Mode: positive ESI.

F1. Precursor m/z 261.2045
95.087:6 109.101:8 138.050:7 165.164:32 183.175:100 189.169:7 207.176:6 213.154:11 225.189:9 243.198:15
Ion C14H29O4+, likely [M+H]+ of C14H28O4; structure open. Confidence 0.96. Eluted at 1048 s.
Annotated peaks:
- 243.198: C14H27O3+ loss of H2O
- 207.176: C14H23O+ loss of 3 H2O
- 183.175: C12H23O+ loss of C2H6O3
- 165.164: C12H21+ loss of C2H8O4
- 109.101: C8H13+ loss of C6H16O4
- 95.087: C7H11+ loss of C7H18O4

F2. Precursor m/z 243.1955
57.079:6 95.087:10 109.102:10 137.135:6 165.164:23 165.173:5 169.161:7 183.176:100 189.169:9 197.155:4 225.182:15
The ion is C14H27O3+. Confidence 0.98. Eluted at 1049 s.
Annotated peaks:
- 197.155: C12H21O2+ loss of C2H6O
- 183.176: C12H23O+ loss of C2H4O2
- 169.161: C11H21O+ loss of C3H6O2
- 165.164: C12H21+ loss of C2H6O3
- 137.135: C10H17+ loss of C4H10O3
- 109.102: C8H13+ loss of C6H14O3
- 95.087: C7H11+ loss of C7H16O3

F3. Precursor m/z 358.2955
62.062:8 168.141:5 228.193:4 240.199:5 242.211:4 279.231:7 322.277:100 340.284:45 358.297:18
The ion is C20H40NO4+. Confidence 1.00. Eluted at 1049 s.
Annotated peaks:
- 358.297: C20H40NO4+ (precursor)
- 340.284: C20H38NO3+ loss of H2O
- 322.277: C20H36NO2+ loss of 2 H2O
- 279.231: C18H31O2+ loss of C2H9NO2
- 242.211: C14H28NO2+ loss of C6H12O2
- 240.199: C14H26NO2+ loss of C6H14O2
- 168.141: C10H18NO+ loss of C10H22O3
- 62.062: C2H8NO+

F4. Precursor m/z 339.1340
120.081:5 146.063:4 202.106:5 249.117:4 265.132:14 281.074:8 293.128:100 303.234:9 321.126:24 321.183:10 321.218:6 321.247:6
Ion C19H19N2O4+, likely [M+H]+ of C19H18N2O4; structure open. Class: Carboxylic acids and derivatives. Confidence 0.93. Eluted at 1052 s.
Annotated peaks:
- 321.126: C19H17N2O3+ loss of H2O
- 293.128: C18H17N2O2+ loss of CH2O2
- 120.081: C8H10N+
Ranked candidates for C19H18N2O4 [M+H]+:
- O=C(O)C(Cc1ccccc1)N1C(=O)NC(Cc2ccccc2)C1=O, p=0.48
- other, p=0.52

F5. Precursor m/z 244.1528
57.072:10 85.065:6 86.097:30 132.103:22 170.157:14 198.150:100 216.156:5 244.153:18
The ion is C12H22NO4+. Class: Carboxylic acids and derivatives. Confidence 1.00. Eluted at 1055 s.
Annotated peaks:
- 244.153: C12H22NO4+ (precursor)
- 198.150: C11H20NO2+ loss of CH2O2
- 132.103: C6H14NO2+ loss of C6H8O2
- 86.097: C5H12N+ loss of C7H10O4
- 85.065: C5H9O+ loss of C7H13NO3
- 57.072: C4H9+ loss of C8H13NO4

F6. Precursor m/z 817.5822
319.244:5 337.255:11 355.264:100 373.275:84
The ion is C48H81O10+. Class: Steroids and steroid derivatives. Confidence 1.00. Eluted at 1061 s.
Annotated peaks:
- 373.275: C24H37O3+
- 355.264: C24H35O2+
- 337.255: C24H33O+
- 319.244: C24H31+
Ranked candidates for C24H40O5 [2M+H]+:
- cholic acid, CC(CCC(=O)O)C1CCC2C3C(O)CC4CC(O)CCC4(C)C3CC(O)C12C, p=0.30
- other, p=0.70

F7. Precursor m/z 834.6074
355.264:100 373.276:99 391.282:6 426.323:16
The ion is C48H84NO10+. Confidence 0.95. Eluted at 1062 s.
Annotated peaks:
- 391.282: C24H39O4+
- 373.276: C24H37O3+
- 355.264: C24H35O2+

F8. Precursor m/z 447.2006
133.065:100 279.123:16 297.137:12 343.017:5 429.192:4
The ion is C24H31O8+. Confidence 0.91. Eluted at 1069 s.
Annotated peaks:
- 429.192: C24H29O7+ loss of H2O
- 297.137: C15H21O6+ loss of C9H10O2
- 279.123: C15H19O5+ loss of C9H12O3
- 133.065: C9H9O+

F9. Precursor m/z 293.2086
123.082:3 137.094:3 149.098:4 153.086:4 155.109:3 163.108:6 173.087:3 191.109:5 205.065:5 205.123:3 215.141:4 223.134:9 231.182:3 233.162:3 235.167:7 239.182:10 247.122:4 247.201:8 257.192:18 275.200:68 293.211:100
The ion is C18H29O3+. Confidence 0.93. Eluted at 1070 s.
Annotated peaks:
- 293.211: C18H29O3+ (precursor)
- 275.200: C18H27O2+ loss of H2O
- 257.192: C18H25O+ loss of 2 H2O
- 239.182: C18H23+ loss of 3 H2O
- 223.134: C13H19O3+ loss of C5H10
- 205.123: C13H17O2+ loss of C5H12O
- 191.109: C12H15O2+ loss of C6H14O
- 149.098: C10H13O+ loss of C8H16O2
- 123.082: C8H11O+ loss of C10H18O2

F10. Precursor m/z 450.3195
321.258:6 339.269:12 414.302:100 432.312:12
Glycoursodeoxycholic acid, CC(CCC(=O)NCC(=O)O)C1CCC2C3C(O)CC4CC(O)CCC4(C)C3CCC12C or a close isomer (C26H43NO5, [M+H]+). Class: Steroids and steroid derivatives. Confidence 0.97. Eluted at 1077 s.
Annotated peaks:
- 432.312: C26H42NO4+ loss of H2O
- 414.302: C26H40NO3+ loss of 2 H2O
- 339.269: C24H35O+ loss of C2H9NO4
- 321.258: C24H33+ loss of C2H11NO5
Ranked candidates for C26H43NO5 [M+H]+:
- glycodeoxycholic acid, CC(CCC(=O)NCC(=O)O)C1CCC2C3CCC4CC(O)CCC4(C)C3CC(O)C12C, p=0.30
- Glycoursodeoxycholic acid, CC(CCC(=O)NCC(=O)O)C1CCC2C3C(O)CC4CC(O)CCC4(C)C3CCC12C, p=0.11
- other, p=0.59

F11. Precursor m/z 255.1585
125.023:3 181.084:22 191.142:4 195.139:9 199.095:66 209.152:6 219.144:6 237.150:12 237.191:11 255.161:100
Ion C14H23O4+, likely [M+H]+ of C14H22O4; structure open. Confidence 0.93. Eluted at 1090 s.
Annotated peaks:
- 255.161: C14H23O4+ (precursor)
- 237.150: C14H21O3+ loss of H2O
- 199.095: C10H15O4+ loss of C4H8
- 195.139: C12H19O2+ loss of C2H4O2
- 191.142: C13H19O+ loss of CH2O2 + H2O
- 125.023: C6H5O3+ loss of C8H18O
Ranked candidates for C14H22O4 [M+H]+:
- dibutyl hex-3-ynedioate, CCCCOC(=O)CC#CCC(=O)OCCCC, p=0.06
- dibutyl 2,3-dimethylidenebutanedioate, C=C(C(=C)C(=O)OCCCC)C(=O)OCCCC, p=0.05
- other, p=0.89

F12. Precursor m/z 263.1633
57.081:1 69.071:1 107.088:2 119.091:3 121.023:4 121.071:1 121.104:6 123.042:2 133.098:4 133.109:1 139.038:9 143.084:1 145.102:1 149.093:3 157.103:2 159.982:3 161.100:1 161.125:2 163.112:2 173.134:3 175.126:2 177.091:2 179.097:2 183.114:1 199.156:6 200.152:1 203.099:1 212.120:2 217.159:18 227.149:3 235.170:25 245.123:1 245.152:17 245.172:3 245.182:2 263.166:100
The ion is C16H23O3+. Confidence 0.98. Eluted at 1094 s.
Annotated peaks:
- 263.166: C16H23O3+ (precursor)
- 245.152: C16H21O2+ loss of H2O
- 235.170: C15H23O2+ loss of CO
- 217.159: C15H21O+ loss of CH2O2
- 177.091: C11H13O2+ loss of C5H10O
- 173.134: C13H17+ loss of C3H6O3
- 163.112: C11H15O+ loss of C5H8O2
- 157.103: C12H13+ loss of C4H10O3
- 145.102: C11H13+ loss of C5H10O3
- 139.038: C7H7O3+ loss of C9H16
- 107.088: C8H11+ loss of C8H12O3
- 69.071: C5H9+ loss of C11H14O3

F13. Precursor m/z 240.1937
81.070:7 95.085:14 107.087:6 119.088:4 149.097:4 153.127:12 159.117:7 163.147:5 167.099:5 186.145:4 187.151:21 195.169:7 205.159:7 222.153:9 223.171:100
The ion is C14H26NO2+. Confidence 1.00. Eluted at 1097 s.
Annotated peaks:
- 223.171: C14H23O2+ loss of NH3
- 205.159: C14H21O+ loss of H2O + NH3
- 163.147: C12H19+ loss of C2H7NO2
- 159.117: C12H15+ loss of C2H11NO2
- 153.127: C10H17O+ loss of C4H9NO
- 119.088: C9H11+ loss of C5H15NO2
- 107.087: C8H11+ loss of C6H15NO2
- 95.085: C7H11+ loss of C7H15NO2
- 81.070: C6H9+ loss of C8H17NO2

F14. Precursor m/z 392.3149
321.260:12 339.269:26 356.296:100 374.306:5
Ion C24H42NO3+, likely [M+H]+ of C24H41NO3; structure open. Class: Steroids and steroid derivatives. Confidence 0.96. Eluted at 1098 s.
Annotated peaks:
- 374.306: C24H40NO2+ loss of H2O
- 356.296: C24H38NO+ loss of 2 H2O
- 339.269: C24H35O+ loss of 2 H2O + NH3
- 321.260: C24H33+ loss of H9NO3
Ranked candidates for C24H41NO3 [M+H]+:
- CC(CCC(N)=O)C1CCC2C3CCC4CC(O)CCC4(C)C3CC(O)C12C, p=0.48
- CC(CCC(N)=O)C1CCC2C3C(O)CC4CC(O)CCC4(C)C3CCC12C, p=0.08
- other, p=0.44

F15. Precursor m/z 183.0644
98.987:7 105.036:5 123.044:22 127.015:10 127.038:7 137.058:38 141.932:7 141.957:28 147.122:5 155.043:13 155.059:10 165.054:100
Ion C9H11O4+, likely [M+H]+ of C9H10O4; structure open. Confidence 0.92. Eluted at 1103 s.
Annotated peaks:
- 165.054: C9H9O3+ loss of H2O
- 127.038: C6H7O3+ loss of C3H4O
- 123.044: C7H7O2+ loss of C2H4O2
- 105.036: C7H5O+ loss of C2H6O3
Ranked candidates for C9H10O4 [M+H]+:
- 3,5-Dihydroxyphenylpropionoic acid, O=C(O)CCc1cc(O)cc(O)c1, p=0.30
- Dihydrocaffeic acid, O=C(O)CCc1ccc(O)c(O)c1, p=0.05
- other, p=0.65

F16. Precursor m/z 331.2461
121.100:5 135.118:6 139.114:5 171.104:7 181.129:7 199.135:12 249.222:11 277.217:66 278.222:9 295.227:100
Ion C18H35O5+, likely [M+H]+ of C18H34O5; structure open. Class: Fatty Acyls. Confidence 0.94. Eluted at 1108 s.
Annotated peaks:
- 295.227: C18H31O3+ loss of 2 H2O
- 277.217: C18H29O2+ loss of 3 H2O
- 249.222: C17H29O+ loss of CH6O4
- 199.135: C11H19O3+ loss of C7H16O2
- 171.104: C9H15O3+ loss of C9H20O2
- 139.114: C9H15O+ loss of C9H20O4
- 135.118: C10H15+ loss of C8H20O5
- 121.100: C9H13+

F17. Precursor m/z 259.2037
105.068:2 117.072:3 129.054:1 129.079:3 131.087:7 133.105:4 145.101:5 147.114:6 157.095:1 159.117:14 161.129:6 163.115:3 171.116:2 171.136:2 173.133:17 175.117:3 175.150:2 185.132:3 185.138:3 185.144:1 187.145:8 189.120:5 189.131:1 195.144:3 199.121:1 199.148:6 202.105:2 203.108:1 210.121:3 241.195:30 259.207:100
The ion is C18H27O+. Confidence 0.98. Eluted at 1111 s.
Annotated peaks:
- 259.207: C18H27O+ (precursor)
- 241.195: C18H25+ loss of H2O
- 199.148: C15H19+ loss of C3H8O
- 185.132: C14H17+ loss of C4H10O
- 175.150: C13H19+ loss of C5H8O
- 173.133: C13H17+ loss of C5H10O
- 171.116: C13H15+ loss of C5H12O
- 159.117: C12H15+ loss of C6H12O
- 145.101: C11H13+ loss of C7H14O
- 131.087: C10H11+ loss of C8H16O
- 117.072: C9H9+ loss of C9H18O

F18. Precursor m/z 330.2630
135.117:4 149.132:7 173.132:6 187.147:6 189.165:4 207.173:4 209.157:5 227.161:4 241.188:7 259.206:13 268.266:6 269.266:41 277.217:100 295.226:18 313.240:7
Ion C18H36NO4+, likely [M+NH4]+ of C18H32O4; structure open. Confidence 0.90. Eluted at 1113 s.
Annotated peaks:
- 313.240: C18H33O4+ loss of NH3
- 295.226: C18H31O3+ loss of H2O + NH3
- 277.217: C18H29O2+ loss of 2 H2O + NH3
- 268.266: C17H34NO+ loss of CH2O3
- 259.206: C18H27O+ loss of H9NO3
- 173.132: C13H17+ loss of C5H19NO4
- 149.132: C11H17+ loss of C7H19NO4
- 135.117: C10H15+ loss of C8H21NO4

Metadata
Instrument: TripleTOF 5600
Treatment: 1 M NaCl (optimal)
Run type: medium control
Method: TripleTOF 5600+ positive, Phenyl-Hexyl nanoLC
Material: culture medium
Dataset: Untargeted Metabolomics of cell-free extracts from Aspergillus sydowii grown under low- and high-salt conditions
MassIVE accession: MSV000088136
